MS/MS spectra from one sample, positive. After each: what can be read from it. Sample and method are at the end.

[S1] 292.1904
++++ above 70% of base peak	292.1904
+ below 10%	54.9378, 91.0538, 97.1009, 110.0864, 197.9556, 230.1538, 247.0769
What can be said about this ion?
Likely formula C17H25NO3 ([M+H]+, ion C17H26NO3+). Confidence 0.95. tR 3.2 min.
Peak formulas, by exact mass: 91.0538 C7H7+ | 97.1009 C7H13+ (loss of C10H13NO3) | 230.1538 C15H20NO+ (loss of C2H6O2) | 292.1904 C17H26NO3+ (precursor)

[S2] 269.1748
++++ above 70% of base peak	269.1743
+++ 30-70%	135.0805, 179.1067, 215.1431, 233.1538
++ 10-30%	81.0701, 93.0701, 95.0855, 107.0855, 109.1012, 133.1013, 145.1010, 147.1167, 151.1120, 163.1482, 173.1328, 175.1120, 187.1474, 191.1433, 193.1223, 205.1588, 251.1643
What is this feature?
Level 3: related to the [M+H-H2O]+ ion of Dihydroartemisinin, CC1CCC2C(C)C(O)OC3OC4(C)CCC1C32OO4, with +H2 (+2.0157 Da). Ion formula C15H25O4+. The scaffold is a hypothesis. tR 2.3 min.
Peak formulas, by exact mass: 81.0701 C6H9+ (loss of C9H16O4) | 93.0701 C7H9+ (loss of C8H16O4) | 95.0855 C7H11+ (loss of C8H14O4) | 107.0855 C8H11+ (loss of C7H14O4) | 109.1012 C8H13+ (loss of C7H12O4) | 133.1013 C10H13+ (loss of C5H12O4) | 135.0805 C9H11O+ (loss of C6H14O3) | 145.1010 C11H13+ (loss of C4H12O4) | 147.1167 C11H15+ (loss of C4H10O4) | 151.1120 C10H15O+ (loss of C5H10O3) | 163.1482 C12H19+ (loss of C3H6O4) | 173.1328 C13H17+ (loss of C2H8O4) | 175.1120 C12H15O+ (loss of C3H10O3) | 187.1474 C14H19+ (loss of CH6O4) | 191.1433 C13H19O+ (loss of C2H6O3) | 193.1223 C12H17O2+ (loss of C3H8O2) | 205.1588 C14H21O+ (loss of CH2O2 + H2O) | 215.1431 C15H19O+ (loss of 3 H2O) | 233.1538 C15H21O2+ (loss of 2 H2O) | 251.1643 C15H23O3+ (loss of H2O) | 269.1743 C15H25O4+ (precursor)

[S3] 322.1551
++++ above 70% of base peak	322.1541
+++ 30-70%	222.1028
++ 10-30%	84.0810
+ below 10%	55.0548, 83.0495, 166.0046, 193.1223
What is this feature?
Level 4: C19H19N3O2 | [M+H]+. tR 2.6 min.
Peak formulas, by exact mass: 55.0548 C4H7+ | 83.0495 C5H7O+ | 84.0810 C5H10N+ | 222.1028 C14H12N3+ (loss of C5H8O2) | 322.1541 C19H20N3O2+ (precursor)

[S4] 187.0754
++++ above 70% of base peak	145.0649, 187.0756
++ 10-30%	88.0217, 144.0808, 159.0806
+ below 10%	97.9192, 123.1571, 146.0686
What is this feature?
The ion is C12H11O2+. Confidence 0.99. tR 3.3 min.
Peak formulas, by exact mass: 145.0649 C10H9O+ (loss of C2H2O) | 159.0806 C11H11O+ (loss of CO) | 187.0756 C12H11O2+ (precursor)

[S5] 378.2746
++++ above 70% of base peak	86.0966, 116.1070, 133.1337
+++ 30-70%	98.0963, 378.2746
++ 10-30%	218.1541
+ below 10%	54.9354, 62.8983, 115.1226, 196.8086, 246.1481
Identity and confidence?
Likely formula C21H35N3O3 ([M+H]+, ion C21H36N3O3+). Confidence 0.98. tR 3.4 min.
Peak formulas, by exact mass: 86.0966 C5H12N+ | 98.0963 C6H12N+ | 115.1226 C6H15N2+ | 116.1070 C6H14NO+ | 133.1337 C6H17N2O+ | 218.1541 C14H20NO+ (loss of C7H16N2O2) | 246.1481 C15H20NO2+ (loss of C6H16N2O) | 378.2746 C21H36N3O3+ (precursor)

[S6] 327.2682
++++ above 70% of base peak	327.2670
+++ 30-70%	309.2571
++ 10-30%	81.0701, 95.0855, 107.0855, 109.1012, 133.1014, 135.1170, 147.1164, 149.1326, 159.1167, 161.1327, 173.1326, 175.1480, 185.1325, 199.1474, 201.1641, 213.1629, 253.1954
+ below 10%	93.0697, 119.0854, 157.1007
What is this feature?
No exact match. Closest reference: Lithocholic acid, CC(CCC(=O)O)C1CCC2C3CCC4CC(O)CCC4(C)C3CCC12C ([M+H-2H2O]+ 341.2839), shifted by -14.0157 (-CH2). That gives C23H35O+. The link is tentative. tR 4.5 min.
Peak formulas, by exact mass: 81.0701 C6H9+ | 93.0697 C7H9+ | 95.0855 C7H11+ | 107.0855 C8H11+ | 109.1012 C8H13+ | 119.0854 C9H11+ | 133.1014 C10H13+ (loss of C13H22O) | 135.1170 C10H15+ (loss of C13H20O) | 147.1164 C11H15+ (loss of C12H20O) | 149.1326 C11H17+ (loss of C12H18O) | 157.1007 C12H13+ (loss of C11H22O) | 159.1167 C12H15+ (loss of C11H20O) | 161.1327 C12H17+ (loss of C11H18O) | 173.1326 C13H17+ (loss of C10H18O) | 175.1480 C13H19+ (loss of C10H16O) | 185.1325 C14H17+ (loss of C9H18O) | 199.1474 C15H19+ (loss of C8H16O) | 201.1641 C15H21+ (loss of C8H14O) | 213.1629 C16H21+ (loss of C7H14O) | 253.1954 C19H25+ (loss of C4H10O) | 309.2571 C23H33+ (loss of H2O) | 327.2670 C23H35O+ (precursor)

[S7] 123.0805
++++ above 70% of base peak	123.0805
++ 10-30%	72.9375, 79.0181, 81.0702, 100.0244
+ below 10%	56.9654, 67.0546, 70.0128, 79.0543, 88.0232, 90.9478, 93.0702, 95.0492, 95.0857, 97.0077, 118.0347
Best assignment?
Likely formula C8H10O ([M+H]+, ion C8H11O+). Confidence 0.99. tR 3.7 min.
Peak formulas, by exact mass: 67.0546 C5H7+ (loss of C3H4O) | 79.0181 C5H3O+ (loss of C3H8) | 79.0543 C6H7+ (loss of C2H4O) | 81.0702 C6H9+ (loss of C2H2O) | 93.0702 C7H9+ (loss of CH2O) | 95.0492 C6H7O+ (loss of C2H4) | 95.0857 C7H11+ (loss of CO) | 123.0805 C8H11O+ (precursor)

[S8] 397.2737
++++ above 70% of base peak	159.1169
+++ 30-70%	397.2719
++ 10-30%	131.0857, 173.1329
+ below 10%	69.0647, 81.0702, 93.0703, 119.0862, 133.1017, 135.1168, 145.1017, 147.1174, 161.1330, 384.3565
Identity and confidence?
Best ion formula, uncertain: C26H37O3+. Confidence 0.53. tR 4.8 min.
Peak formulas, by exact mass: 93.0703 C7H9+ | 119.0862 C9H11+ | 131.0857 C10H11+ | 133.1017 C10H13+ | 135.1168 C10H15+ | 147.1174 C11H15+ | 159.1169 C12H15+ | 161.1330 C12H17+ | 173.1329 C13H17+ | 397.2719 C26H37O3+ (precursor)

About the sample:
Species: Rattus norvegicus
Instrument: Q Exactive
Preparation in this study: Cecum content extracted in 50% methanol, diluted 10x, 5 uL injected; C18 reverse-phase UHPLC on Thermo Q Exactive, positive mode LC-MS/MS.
Setting: site MI
Method: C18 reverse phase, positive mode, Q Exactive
Material: cecum
Extract: 50% MeOH
Data set: CMI - SEED - Cecum Metabolomics
Repository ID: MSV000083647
